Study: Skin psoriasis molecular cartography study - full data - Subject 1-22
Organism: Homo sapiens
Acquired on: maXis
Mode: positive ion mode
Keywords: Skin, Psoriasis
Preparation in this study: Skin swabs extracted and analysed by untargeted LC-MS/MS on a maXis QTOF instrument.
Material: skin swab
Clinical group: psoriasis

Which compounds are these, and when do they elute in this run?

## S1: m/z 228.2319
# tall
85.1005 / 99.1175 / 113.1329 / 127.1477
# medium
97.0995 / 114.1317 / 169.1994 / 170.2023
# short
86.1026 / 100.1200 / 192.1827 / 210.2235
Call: Composition C14H30NO+; not identified further. Eluted at 6.6 min.
Peak formulas, by exact mass: 210.2235 = C14H28N+ (loss of H2O) | 127.1477 = C9H19+ | 113.1329 = C8H17+ | 99.1175 = C7H15+ | 85.1005 = C6H13+

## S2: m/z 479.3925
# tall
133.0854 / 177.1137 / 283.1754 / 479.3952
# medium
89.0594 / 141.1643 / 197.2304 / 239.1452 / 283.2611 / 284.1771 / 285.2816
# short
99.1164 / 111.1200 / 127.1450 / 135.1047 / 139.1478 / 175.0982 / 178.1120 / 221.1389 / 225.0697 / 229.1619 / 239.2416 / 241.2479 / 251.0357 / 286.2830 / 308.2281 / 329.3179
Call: Likely formula C26H54O7 ([M+H]+, ion C26H55O7+). Eluted at 7.2 min.
Possible structures for C26H54O7 [M+H]+ (probability): 3,6,9,12,15,18-Hexaoxadotriacontan-1-ol, CCCCCCCCCCCCCCOCCOCCOCCOCCOCCOCCO, p=47% | none of these, p=53%
Peak formulas, by exact mass: 479.3952 = C26H55O7+ (precursor) | 285.2816 = C18H37O2+ | 283.1754 = C12H27O7+ | 141.1643 = C10H21+ | 139.1478 = C10H19+ | 99.1164 = C7H15+

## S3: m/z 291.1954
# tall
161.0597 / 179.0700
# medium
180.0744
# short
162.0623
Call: [M+H]+ of C18H26O3: Octinoxate, CCCCC(CC)COC(=O)C=Cc1ccc(OC)cc1. Class: Cinnamic acids and derivatives. Eluted at 7.2 min.
Possible structures for C18H26O3 [M+H]+ (probability): Octinoxate, CCCCC(CC)COC(=O)C=Cc1ccc(OC)cc1, p=100% | none of these, p=0%
Peak formulas, by exact mass: 179.0700 = C10H11O3+ | 161.0597 = C10H9O2+

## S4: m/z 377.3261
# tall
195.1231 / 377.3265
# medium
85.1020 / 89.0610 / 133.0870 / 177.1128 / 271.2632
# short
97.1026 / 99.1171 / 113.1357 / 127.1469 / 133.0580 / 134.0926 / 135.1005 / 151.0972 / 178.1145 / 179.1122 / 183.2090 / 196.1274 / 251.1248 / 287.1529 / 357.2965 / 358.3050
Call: Likely formula C21H44O5 ([M+H]+, ion C21H45O5+). Class: Organooxygen compounds. Eluted at 6.9 min.
Possible structures for C21H44O5 [M+H]+ (probability): 2-[2-[2-(2-tridecoxyethoxy)ethoxy]ethoxy]ethanol, CCCCCCCCCCCCCOCCOCCOCCOCCO, p=43% | 2-[2-[2-[2-(11-methyldodecoxy)ethoxy]ethoxy]ethoxy]ethanol, CC(C)CCCCCCCCCCOCCOCCOCCOCCO, p=5% | none of these, p=52%
Peak formulas, by exact mass: 377.3265 = C21H45O5+ (precursor) | 271.2632 = C17H35O2+ | 195.1231 = C8H19O5+ | 151.0972 = C6H15O4+ | 99.1171 = C7H15+ | 97.1026 = C7H13+ | 85.1020 = C6H13+

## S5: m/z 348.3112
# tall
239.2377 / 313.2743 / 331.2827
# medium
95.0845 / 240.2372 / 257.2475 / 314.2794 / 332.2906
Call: Tentative: MG 16:0 (C19H38O4, [M+NH4]+). Eluted at 7.1 min.
Peak formulas, by exact mass: 331.2827 = C19H39O4+ (loss of NH3) | 313.2743 = C19H37O3+ (loss of H2O + NH3) | 257.2475 = C16H33O2+ (loss of C3H9NO2) | 239.2377 = C16H31O+ | 95.0845 = C7H11+

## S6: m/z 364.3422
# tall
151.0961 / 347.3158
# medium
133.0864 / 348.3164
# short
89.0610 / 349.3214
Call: Likely formula C20H42O4 ([M+NH4]+, ion C20H46NO4+). Class: Organooxygen compounds. Eluted at 7.3 min.
Possible structures for C20H42O4 [M+NH4]+ (probability): 2-[2-(2-tetradecoxyethoxy)ethoxy]ethanol, CCCCCCCCCCCCCCOCCOCCOCCO, p=47% | none of these, p=53%
Peak formulas, by exact mass: 347.3158 = C20H43O4+ (loss of NH3) | 151.0961 = C6H15O4+

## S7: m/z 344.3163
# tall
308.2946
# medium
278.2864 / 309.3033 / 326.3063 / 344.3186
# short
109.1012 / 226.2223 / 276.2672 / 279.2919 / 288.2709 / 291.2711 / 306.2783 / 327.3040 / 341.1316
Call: Likely formula C20H41NO3 ([M+H]+, ion C20H42NO3+). Eluted at 5.4 min.
Peak formulas, by exact mass: 344.3186 = C20H42NO3+ (precursor) | 326.3063 = C20H40NO2+ (loss of H2O) | 308.2946 = C20H38NO+ (loss of 2 H2O) | 278.2864 = C19H36N+ (loss of CH6O3) | 276.2672 = C19H34N+ (loss of CH8O3) | 109.1012 = C8H13+

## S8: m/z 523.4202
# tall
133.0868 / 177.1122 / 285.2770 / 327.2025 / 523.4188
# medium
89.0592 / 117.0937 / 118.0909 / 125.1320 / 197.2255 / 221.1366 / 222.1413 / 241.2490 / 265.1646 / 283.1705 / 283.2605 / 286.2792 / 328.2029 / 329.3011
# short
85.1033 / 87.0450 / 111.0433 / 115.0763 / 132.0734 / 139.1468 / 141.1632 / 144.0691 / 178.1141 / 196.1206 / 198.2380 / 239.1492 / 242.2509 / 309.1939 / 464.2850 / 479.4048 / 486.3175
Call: Likely formula C28H58O8 ([M+H]+, ion C28H59O8+). Class: Organooxygen compounds. Eluted at 7.2 min.
Possible structures for C28H58O8 [M+H]+ (probability): CCCCCCCCCCCCCCOCCOCCOCCOCCOCCOCCOCCO, p=45% | none of these, p=55%
Peak formulas, by exact mass: 523.4188 = C28H59O8+ (precursor) | 327.2025 = C14H31O8+ | 265.1646 = C12H25O6+ | 239.1492 = C10H23O6+ | 197.2255 = C14H29+ | 141.1632 = C10H21+ | 125.1320 = C9H17+ | 115.0763 = C6H11O2+ | 111.0433 = C6H7O2+ | 87.0450 = C4H7O2+

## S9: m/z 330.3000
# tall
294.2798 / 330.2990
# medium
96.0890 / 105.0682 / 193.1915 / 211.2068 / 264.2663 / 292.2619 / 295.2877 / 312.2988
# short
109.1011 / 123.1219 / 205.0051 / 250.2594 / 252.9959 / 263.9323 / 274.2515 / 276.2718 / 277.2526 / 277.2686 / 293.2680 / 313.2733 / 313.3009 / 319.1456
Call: Composition C19H40NO3+; not identified further. Eluted at 5.2 min.
Peak formulas, by exact mass: 330.2990 = C19H40NO3+ (precursor) | 313.2733 = C19H37O3+ (loss of NH3) | 294.2798 = C19H36NO+ (loss of 2 H2O) | 277.2526 = C19H33O+ (loss of 2 H2O + NH3) | 211.2068 = C14H27O+ | 109.1011 = C8H13+

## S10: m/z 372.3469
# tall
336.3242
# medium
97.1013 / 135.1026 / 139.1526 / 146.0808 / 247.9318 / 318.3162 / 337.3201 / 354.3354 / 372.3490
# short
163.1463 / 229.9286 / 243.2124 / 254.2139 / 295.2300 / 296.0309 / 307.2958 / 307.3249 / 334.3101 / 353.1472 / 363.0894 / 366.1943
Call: Composition C22H46NO3+; not identified further. Eluted at 5.9 min.
Possible structures for C22H45NO3 [M+H]+ (probability): 16-(5-hydroxy-6-methylpiperidin-2-yl)hexadecane-2,13-diol, CC(O)CCCCCCCCCCC(O)CCCC1CCC(O)C(C)N1, p=6% | 12-hydroxy-N-(2-hydroxyethyl)icosanamide, CCCCCCCCC(O)CCCCCCCCCCC(=O)NCCO, p=4% | none of these, p=90%
Peak formulas, by exact mass: 372.3490 = C22H46NO3+ (precursor) | 354.3354 = C22H44NO2+ (loss of H2O) | 336.3242 = C22H42NO+ (loss of 2 H2O) | 318.3162 = C22H40N+ (loss of 3 H2O) | 146.0808 = C6H12NO3+ | 135.1026 = C6H15O3+ | 97.1013 = C7H13+

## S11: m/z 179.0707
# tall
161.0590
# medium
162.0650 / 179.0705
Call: Composition C10H11O3+; not identified further. Class: Cinnamic acids and derivatives. May be an in-source fragment. Eluted at 7.1 min.
Peak formulas, by exact mass: 179.0705 = C10H11O3+ (precursor) | 161.0590 = C10H9O2+ (loss of H2O)

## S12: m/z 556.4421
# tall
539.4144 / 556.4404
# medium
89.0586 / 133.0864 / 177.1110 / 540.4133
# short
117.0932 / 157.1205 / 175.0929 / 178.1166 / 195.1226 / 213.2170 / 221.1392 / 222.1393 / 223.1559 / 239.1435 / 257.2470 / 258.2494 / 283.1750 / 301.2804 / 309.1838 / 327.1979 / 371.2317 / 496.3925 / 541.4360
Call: Composition C28H62NO9+; not identified further. Eluted at 6.6 min.
Peak formulas, by exact mass: 556.4404 = C28H62NO9+ (precursor) | 540.4133 = C27H58NO9+ (loss of CH4) | 539.4144 = C28H59O9+ (loss of NH3) | 283.1750 = C12H27O7+ | 257.2470 = C16H33O2+ | 239.1435 = C17H19O+ | 223.1559 = C10H23O5+ | 221.1392 = C10H21O5+ | 195.1226 = C8H19O5+ | 133.0864 = C6H13O3+

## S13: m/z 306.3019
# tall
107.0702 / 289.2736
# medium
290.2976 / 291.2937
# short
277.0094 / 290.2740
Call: Likely formula C17H36O3 ([M+NH4]+, ion C17H40NO3+). Eluted at 7.0 min.
Possible structures for C17H36O3 [M+NH4]+ (probability): 2-(2-tridecoxyethoxy)ethanol, CCCCCCCCCCCCCOCCOCCO, p=28% | 2-[2-(11-methyldodecoxy)ethoxy]ethanol, CC(C)CCCCCCCCCCOCCOCCO, p=5% | CCC(C)CCCCCCCCCOCCOCCO (in silico), p=3% | none of these, p=64%
Peak formulas, by exact mass: 289.2736 = C17H37O3+ (loss of NH3) | 107.0702 = C4H11O3+

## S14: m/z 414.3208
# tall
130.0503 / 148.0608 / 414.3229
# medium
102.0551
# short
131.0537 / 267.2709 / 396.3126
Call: Putatively Glu-C18:0 (C23H43NO5, [M+H]+): C(CCCCCCCCCCCCCC)CCC(=O)NC(CCC(=O)O)C(=O)O Chain isomers are possible. Eluted at 7.0 min.
Peak formulas, by exact mass: 414.3229 = C23H44NO5+ (precursor) | 148.0608 = C5H10NO4+ | 130.0503 = C5H8NO3+ | 102.0551 = C4H8NO2+

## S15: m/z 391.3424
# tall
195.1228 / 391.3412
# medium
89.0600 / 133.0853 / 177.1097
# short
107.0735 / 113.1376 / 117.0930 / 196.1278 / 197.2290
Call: Likely formula C22H46O5 ([M+H]+, ion C22H47O5+). Class: Organooxygen compounds. Eluted at 7.3 min.
Possible structures for C22H46O5 [M+H]+ (probability): 2-[2-[2-(2-tetradecoxyethoxy)ethoxy]ethoxy]ethanol, CCCCCCCCCCCCCCOCCOCCOCCOCCO, p=48% | none of these, p=52%
Peak formulas, by exact mass: 391.3412 = C22H47O5+ (precursor) | 195.1228 = C8H19O5+

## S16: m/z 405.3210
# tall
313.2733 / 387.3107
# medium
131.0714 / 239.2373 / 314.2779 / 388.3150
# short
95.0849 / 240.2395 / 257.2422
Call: Likely formula C22H44O6 ([M+H]+, ion C22H45O6+). Eluted at 6.8 min.
Possible structures for C22H44O6 [M+H]+ (probability): [3-(2,3-dihydroxypropoxy)-2-hydroxypropyl] hexadecanoate, CCCCCCCCCCCCCCCC(=O)OCC(O)COCC(O)CO, p=45% | none of these, p=55%
Peak formulas, by exact mass: 387.3107 = C22H43O5+ (loss of H2O) | 313.2733 = C19H37O3+ (loss of C3H8O3) | 239.2373 = C16H31O+ | 131.0714 = C6H11O3+ | 95.0849 = C7H11+

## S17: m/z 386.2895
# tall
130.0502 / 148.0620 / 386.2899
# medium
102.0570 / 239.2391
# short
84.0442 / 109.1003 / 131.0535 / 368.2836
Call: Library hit: CCCCCCCCCCCCCCCC(=O)NC(CCC(=O)O)C(=O)O; C21H39NO5; [M+H]+. Chain, branch and double-bond positions are not determined. Eluted at 6.4 min.
Peak formulas, by exact mass: 386.2899 = C21H40NO5+ (precursor) | 239.2391 = C16H31O+ | 148.0620 = C5H10NO4+ | 130.0502 = C5H8NO3+ | 109.1003 = C8H13+ | 84.0442 = C4H6NO+
